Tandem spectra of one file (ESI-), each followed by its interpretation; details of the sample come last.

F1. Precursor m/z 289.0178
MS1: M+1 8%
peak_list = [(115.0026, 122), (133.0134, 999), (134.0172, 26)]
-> Ion formula C8H10NaO10-; adduct and structure open. Another ion of the same compound would help confirm this. It comes off at 87 s. Collision energy 30.
Annotated peaks: 115.0026: C4H3O4- (loss of C4H7NaO6) | 133.0134: C4H5O5- (loss of C4H5NaO5)

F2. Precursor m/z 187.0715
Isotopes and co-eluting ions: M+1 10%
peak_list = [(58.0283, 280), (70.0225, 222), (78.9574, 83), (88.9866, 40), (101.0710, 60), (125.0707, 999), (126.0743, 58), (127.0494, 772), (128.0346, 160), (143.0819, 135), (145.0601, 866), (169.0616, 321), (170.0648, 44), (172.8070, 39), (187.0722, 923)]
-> Neutral formula C7H12N2O4 ([M-H]-); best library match Aceglutamide, SMILES C(=O)(O)C(CCC(N)=O)NC(C)=O. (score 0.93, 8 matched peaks). It comes off at 94 s. Collision energy 30.
Annotated peaks: 101.0710: C4H9N2O- (loss of C3H2O3) | 125.0707: C6H9N2O- (loss of CH2O3) | 127.0494: C5H7N2O2- (loss of C2H4O2) | 128.0346: C5H6NO3- (loss of C2H5NO) | 143.0819: C6H11N2O2- (loss of CO2) | 145.0601: C5H9N2O3- (loss of C2H2O) | 187.0722: C7H11N2O4- precursor

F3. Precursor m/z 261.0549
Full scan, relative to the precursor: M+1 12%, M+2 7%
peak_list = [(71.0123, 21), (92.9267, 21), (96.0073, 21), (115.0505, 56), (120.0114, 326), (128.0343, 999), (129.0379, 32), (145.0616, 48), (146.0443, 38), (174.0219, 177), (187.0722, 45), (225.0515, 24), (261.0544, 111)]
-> Formula C9H14N2O5S ([M-H]-), rings plus double bonds: 4. No structure assigned. It comes off at 97 s. Collision energy 30.
Annotated peaks: 115.0505: C4H7N2O2- (loss of C5H6O3S) | 120.0114: C3H6NO2S- (loss of C6H7NO3) | 128.0343: C5H6NO3- (loss of C4H7NO2S) | 145.0616: C5H9N2O3- (loss of C4H4O2S) | 174.0219: C6H8NO3S- (loss of C3H5NO2) | 261.0544: C9H13N2O5S- precursor

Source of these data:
Species: Homo sapiens
MS platform: Agilent 6545 QTOF
Run details: strain: MDA-MB-231; extract: 80% methanol; material: breast cancer cells; genotype: control (empty vector); chromatography: Reversed phase; Agilent InfityLab Poroshell 120 SB-C18 (100 x 2.1mm, 2.7um)
Data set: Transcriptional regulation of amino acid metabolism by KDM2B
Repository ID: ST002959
